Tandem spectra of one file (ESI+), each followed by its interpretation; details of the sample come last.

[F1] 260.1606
{"peak_list": [[243.1340, 42, "C11H19N2O4+ (NH3 lost)"], [242.1498, 100, "C11H20N3O3+ (H2O lost)"], [197.1289, 69, "C10H17N2O2+ (CH5NO2 lost)"], [143.1181, 25, "C7H15N2O+ (C4H7NO3 lost)"], [132.1021, 28, "C6H14NO2+ (C5H8N2O2 lost)"], [129.0660, 22, "C5H9N2O2+ (C6H13NO2 lost)"], [96.0443, 22, "C5H6NO+ (C6H16N2O3 lost)"], [86.0965, 82, "C5H12N+ (C6H10N2O4 lost)"], [84.0445, 37, "C4H6NO+ (C7H16N2O3 lost)"], [83.0604, 37, "C4H7N2+ (C7H15NO4 lost)"]]}
Assignment: Likely formula C11H21N3O4 ([M+H]+, ion C11H22N3O4+). Class: Carboxylic acids and derivatives. It comes off at 0.5 min.
Ranked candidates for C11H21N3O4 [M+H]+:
- 10% Gln-Ile, CCC(C)C(NC(=O)C(N)CCC(N)=O)C(=O)O
- 6% Gln-Leu, CC(C)CC(NC(=O)C(N)CCC(N)=O)C(=O)O
- 84% something else

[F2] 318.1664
{"peak_list": [[185.1653, 18, "C10H21N2O+ (C3H3NO5 lost)"], [173.1288, 22, "C8H17N2O2+ (C5H7NO4 lost)"], [157.0496, 29, "C7H9O4+ (C6H15N3O2 lost)"], [148.0607, 26, "C5H10NO4+ (C8H14N2O2 lost)"], [143.1182, 59, "C7H15N2O+ (C6H9NO5 lost)"], [141.0550, 29, "C7H9O3+ (C6H15N3O3 lost)"], [125.0236, 17, "C6H5O3+ (C7H19N3O3 lost)"], [109.0286, 16, "C6H5O2+"], [86.0965, 100, "C5H12N+"], [72.0811, 23, "C4H10N+"]]}
Assignment: Likely formula C13H23N3O6 ([M+H]+, ion C13H24N3O6+). It comes off at 0.5 min.

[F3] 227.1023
{"peak_list": [[227.1021, 28, "C10H15N2O4+ precursor"], [210.1123, 29], [209.1286, 15], [209.0924, 55, "C10H13N2O3+ (H2O lost)"], [181.0974, 43, "C9H13N2O2+ (CH2O2 lost)"], [126.0552, 13, "C6H8NO2+ (C4H7NO2 lost)"], [116.0708, 51, "C5H10NO2+ (C5H5NO2 lost)"], [87.0441, 14, "C4H7O2+ (C6H8N2O2 lost)"], [84.0445, 44, "C4H6NO+ (C6H9NO3 lost)"], [70.0654, 100, "C4H8N+ (C6H7NO4 lost)"]]}
Assignment: Ion formula C10H15N2O4+; adduct and structure open. It comes off at 0.5 min.

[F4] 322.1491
{"peak_list": [[304.1396, 74, "C13H22NO7+ (H2O lost)"], [286.1285, 74, "C13H20NO6+ (2 H2O lost)"], [276.1448, 45, "C12H22NO6+ (CH2O2 lost)"], [258.1336, 100, "C12H20NO5+ (CH2O2 + H2O lost)"], [192.0771, 36], [166.0865, 34, "C9H12NO2+ (C4H12O6 lost)"], [120.0810, 46, "C8H10N+"], [86.0965, 64, "C5H12N+"], [81.0337, 34, "C5H5O+"], [70.0654, 35, "C4H8N+"]]}
Assignment: Likely formula C13H23NO8 ([M+H]+, ion C13H24NO8+). Class: Carboxylic acids and derivatives. It comes off at 0.5 min.

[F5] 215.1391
{"peak_list": [[215.1390, 11, "C10H19N2O3+ precursor"], [117.0741, 5], [116.0708, 100, "C5H10NO2+ from *N1CCCC1C(=O)O"], [72.0810, 72, "C4H10N+ valine immonium"], [70.0654, 12, "C4H8N+ pyrrolinium (proline/pyrrolidine immonium)"]]}
Assignment: Neutral formula C10H18N2O3 ([M+H]+); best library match Valylproline, SMILES CC(C)C(N)C(=O)N1CCCC1C(=O)O. (Organic acids and derivatives / Carboxylic acids and derivatives). It comes off at 0.5 min.

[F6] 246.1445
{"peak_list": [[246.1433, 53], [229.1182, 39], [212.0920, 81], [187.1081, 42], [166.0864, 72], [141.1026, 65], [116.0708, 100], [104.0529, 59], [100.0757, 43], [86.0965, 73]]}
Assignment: Unassigned. It comes off at 0.6 min.

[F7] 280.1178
{"peak_list": [[280.1178, 89, "C14H18NO5+ precursor"], [262.1073, 42, "C14H16NO4+ (H2O lost)"], [234.1124, 68, "C13H16NO3+ (CH2O2 lost)"], [136.0760, 39, "C8H10NO+ (C6H8O4 lost)"], [123.0443, 29, "C7H7O2+ (C7H11NO3 lost)"], [120.0811, 59, "C8H10N+ (C6H8O5 lost)"], [118.0865, 59, "C5H12NO2+ (C9H6O3 lost)"], [101.0599, 66, "C5H9O2+ (C9H9NO3 lost)"], [72.0810, 100, "C4H10N+"], [55.0547, 24, "C4H7+"]]}
Assignment: Ion formula C14H18NO5+; adduct and structure open. It comes off at 0.6 min.

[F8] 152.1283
{"peak_list": [[117.0912, 6, "C6H13O2+ (H2O + NH3 lost)"], [111.0806, 9], [110.0602, 7], [96.0445, 5], [95.0492, 11], [83.0493, 5, "C5H7O+ (CH11NO2 lost)"], [59.0496, 100, "C3H7O+ (C3H11NO2 lost)"]]}
Assignment: Likely formula C6H14O3 ([M+NH4]+, ion C6H18NO3+). Class: Organooxygen compounds. It comes off at 0.6 min.
Ranked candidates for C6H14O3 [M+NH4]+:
- 11% poly(propylene glycol) macromolecule, CC(O)COC(C)CO
- 7% 1,1'-oxydi-2-propanol, CC(O)COCC(C)O
- 82% something else

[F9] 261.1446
{"peak_list": [[243.1340, 43, "C11H19N2O4+ (H2O lost)"], [242.1499, 8], [198.1324, 11], [197.1290, 100, "C10H17N2O2+ (CH2O2 + H2O lost)"], [143.1181, 7, "C7H15N2O+ (C4H6O4 lost)"], [132.1022, 44, "C6H14NO2+ (C5H7NO3 lost)"], [129.0661, 31, "C5H9N2O2+ (C6H12O3 lost)"], [102.0550, 11, "C4H8NO2+ (C7H13NO3 lost)"], [86.0965, 65, "C5H12N+ (C6H9NO5 lost)"], [84.0445, 49, "C4H6NO+ (C7H15NO4 lost)"]]}
Assignment: Ion formula C11H21N2O5+; adduct and structure open. Class: Carboxylic acids and derivatives. It comes off at 0.6 min.

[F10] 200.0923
{"peak_list": [[200.0923, 23, "C9H14NO4+ precursor"], [182.0816, 19, "C9H12NO3+ (H2O lost)"], [156.1384, 10], [155.0704, 19, "C8H11O3+ (CH3NO lost)"], [154.0864, 100, "C8H12NO2+ (CH2O2 lost)"], [137.0600, 10, "C8H9O2+ (CH5NO2 lost)"], [126.0916, 15, "C7H12NO+ (C2H2O3 lost)"], [99.0442, 10, "C5H7O2+ (C4H7NO2 lost)"], [95.0492, 10, "C6H7O+ (C3H7NO3 lost)"], [86.0965, 11, "C5H12N+ (C4H2O4 lost)"]]}
Assignment: Ion formula C9H14NO4+; adduct and structure open. It comes off at 0.6 min.

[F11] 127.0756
{"peak_list": [[127.0756, 38, "C7H11O2+ precursor"], [109.0649, 16, "C7H9O+ (H2O lost)"], [109.0286, 16], [98.9842, 17], [85.0285, 100, "C4H5O2+ (C3H6 lost)"], [82.0653, 19], [81.0700, 64, "C6H9+ (CH2O2 lost)"], [81.0337, 23, "C5H5O+ (C2H6O lost)"], [79.0544, 18, "C6H7+ (CH4O2 lost)"], [57.0340, 15, "C3H5O+ (C4H6O lost)"]]}
Assignment: Ion formula C7H11O2+; adduct and structure open. It comes off at 0.6 min.

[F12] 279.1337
{"peak_list": [[279.1337, 29, "C14H19N2O4+ precursor"], [262.1071, 8, "C14H16NO4+ (NH3 lost)"], [261.1233, 15], [234.1125, 11, "C13H16NO3+ (CH3NO lost)"], [137.0794, 7], [136.0761, 100, "C8H10NO+ tyrosine immonium"], [120.0809, 8, "C8H10N+ phenylalanine immonium"], [116.0708, 88, "C5H10NO2+ from *N1CCCC1C(=O)O"], [72.0810, 18, "C4H10N+"], [70.0654, 19, "C4H8N+ pyrrolinium (proline/pyrrolidine immonium)"]]}
Assignment: [M+H]+ of tyrosyl-proline (C14H18N2O4); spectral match. NC(Cc1ccc(O)cc1)C(=O)N1CCCC1C(=O)O. It comes off at 0.6 min.

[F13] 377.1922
{"peak_list": [[359.1812, 22, "C16H27N2O7+ (H2O lost)"], [341.1709, 97, "C16H25N2O6+ (2 H2O lost)"], [294.1529, 21], [293.1497, 100, "C15H21N2O4+ (CH8O4 lost)"], [216.1232, 84, "C10H18NO4+ (C6H11NO4 lost)"], [215.1395, 25, "C10H19N2O3+ (C6H10O5 lost)"], [150.0916, 31, "C9H12NO+"], [137.0601, 49, "C8H9O2+"], [116.0708, 41, "C5H10NO2+"], [72.0810, 23, "C4H10N+"]]}
Assignment: Likely formula C16H28N2O8 ([M+H]+, ion C16H29N2O8+). Class: Carboxylic acids and derivatives. It comes off at 0.6 min.
Ranked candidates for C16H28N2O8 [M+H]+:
- 9% CC(C)C(NCC(=O)C(O)C(O)C(O)CO)C(=O)N1CCCC1C(=O)O (in silico)
- 5% CC(C)C(NCC1(O)OC(CO)C(O)C1O)C(=O)N1CCCC1C(=O)O (in silico)
- 86% something else

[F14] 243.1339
{"peak_list": [[243.1340, 55, "C11H19N2O4+ precursor"], [226.1076, 43, "C11H16NO4+ (NH3 lost)"], [197.1291, 81, "C10H17N2O2+ (CH2O2 lost)"], [170.0561, 78], [156.1384, 44, "C9H18NO+ (C2HNO3 lost)"], [132.1022, 40, "C6H14NO2+ (C5H5NO2 lost)"], [87.0442, 37, "C4H7O2+ (C7H12N2O2 lost)"], [86.0965, 100, "C5H12N+ (C6H7NO4 lost)"], [84.0445, 76, "C4H6NO+ (C7H13NO3 lost)"], [72.0811, 36, "C4H10N+ (C7H9NO4 lost)"]]}
Assignment: Likely formula C11H18N2O4 ([M+H]+, ion C11H19N2O4+). It comes off at 0.6 min.
Ranked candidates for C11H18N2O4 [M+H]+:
- 7% Pyroglutamylleucine, CC(C)CC(NC(=O)C1CCC(=O)N1)C(=O)O
- 5% PyroglutamylIsoleucine, CCC(C)C(NC(=O)C1CCC(=O)N1)C(=O)O
- 88% something else

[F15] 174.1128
{"peak_list": [[159.0653, 26], [156.1383, 19], [128.1073, 36, "C7H14NO+ (CH2O2 lost)"], [113.0598, 22, "C6H9O2+ (C2H7NO lost)"], [101.0962, 30, "C6H13O+ (C2H3NO2 lost)"], [87.0441, 100, "C4H7O2+ (C4H9NO lost)"], [85.0649, 27, "C5H9O+ (C3H7NO2 lost)"], [81.0337, 61, "C5H5O+ (C3H11NO2 lost)"], [74.0239, 91, "C2H4NO2+ (C6H12O lost)"], [70.0655, 25, "C4H8N+ (C4H8O3 lost)"]]}
Assignment: Likely formula C8H15NO3 ([M+H]+, ion C8H16NO3+). Class: Carboxylic acids and derivatives. It comes off at 0.6 min.
Ranked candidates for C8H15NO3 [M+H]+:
- 13% 2-amino-4-oxooctanoic acid, CCCCC(=O)CC(N)C(=O)O
- 5% CC(C)CC(=O)CC(N)C(=O)O (in silico)
- 82% something else

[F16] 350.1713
{"peak_list": [[350.1715, 100, "C17H24N3O5+ precursor"], [267.1340, 59, "C13H19N2O4+ (C4H5NO lost)"], [231.1339, 22, "C10H19N2O4+ (C7H5NO lost)"], [179.0819, 20, "C9H11N2O2+ (C8H13NO3 lost)"], [171.0653, 18, "C8H11O4+ (C9H13N3O lost)"], [154.0863, 15, "C8H12NO2+ (C9H12N2O3 lost)"], [128.1073, 17, "C7H14NO+"], [86.0966, 20, "C5H12N+"], [81.0337, 21, "C5H5O+"], [72.0811, 13, "C4H10N+"]]}
Assignment: Tentative composition C17H24N3O5+. It comes off at 0.6 min.

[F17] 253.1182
{"peak_list": [[253.1181, 100, "C12H17N2O4+ precursor"], [236.0916, 16, "C12H14NO4+ (NH3 lost)"], [207.1131, 38, "C11H15N2O2+ (CH2O2 lost)"], [162.0915, 12, "C10H12NO+ (C2H5NO3 lost)"], [140.0346, 11, "C6H6NO3+ (C6H11NO lost)"], [137.0602, 8, "C8H9O2+ (C4H8N2O2 lost)"], [101.0599, 15, "C5H9O2+ (C7H8N2O2 lost)"], [96.0444, 22, "C5H6NO+ (C7H11NO3 lost)"], [87.0441, 33, "C4H7O2+ (C8H10N2O2 lost)"], [70.0654, 12, "C4H8N+ (C8H9NO4 lost)"]]}
Assignment: Likely formula C12H16N2O4 ([M+H]+, ion C12H17N2O4+). It comes off at 0.6 min.

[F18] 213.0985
{"peak_list": [[197.0927, 9], [196.0976, 6], [186.1071, 6], [185.1038, 100, "C7H13N4O2+ (CO lost)"], [170.0800, 29, "C6H10N4O2+•"], [168.0657, 9], [116.0708, 20, "C5H10NO2+ (C3H3N3O lost)"], [89.0598, 10, "C4H9O2+ (C4H4N4O lost)"], [72.0811, 11, "C4H10N+ (C4H3N3O3 lost)"], [70.0655, 7, "C4H8N+ (C4H5N3O3 lost)"]]}
Assignment: Likely formula C8H12N4O3 ([M+H]+, ion C8H13N4O3+). It comes off at 0.6 min.
Ranked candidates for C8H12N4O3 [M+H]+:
- 48% CN(C=O)c1c(N)n(C)c(=O)n(C)c1=O
- 52% something else

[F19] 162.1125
{"peak_list": [[139.9825, 28], [128.0789, 12], [127.0756, 100, "C7H11O2+ (H2O + NH3 lost)"], [117.0548, 7, "C5H9O3+ (C2H7N lost)"], [116.9664, 7], [105.0336, 8], [99.0805, 7, "C6H11O+ (CH5NO2 lost)"], [85.0285, 29, "C4H5O2+ (C3H11NO lost)"], [81.0700, 17, "C6H9+ (CH7NO3 lost)"], [69.0338, 12, "C4H5O+ (C3H11NO2 lost)"]]}
Assignment: Likely formula C7H12O3 ([M+NH4]+, ion C7H16NO3+). It comes off at 0.6 min.

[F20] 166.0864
{"peak_list": [[166.0865, 5, "C9H12NO2+ precursor"], [121.0843, 9], [120.0810, 100, "C8H10N+ (CH2O2 lost)"], [108.0445, 5, "C6H6NO+ (C3H6O lost)"], [84.9598, 13]]}
Assignment: Ion formula C9H12NO2+; adduct and structure open. It comes off at 0.7 min.

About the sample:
Source: Homo sapiens
Instrument: Q Exactive
Study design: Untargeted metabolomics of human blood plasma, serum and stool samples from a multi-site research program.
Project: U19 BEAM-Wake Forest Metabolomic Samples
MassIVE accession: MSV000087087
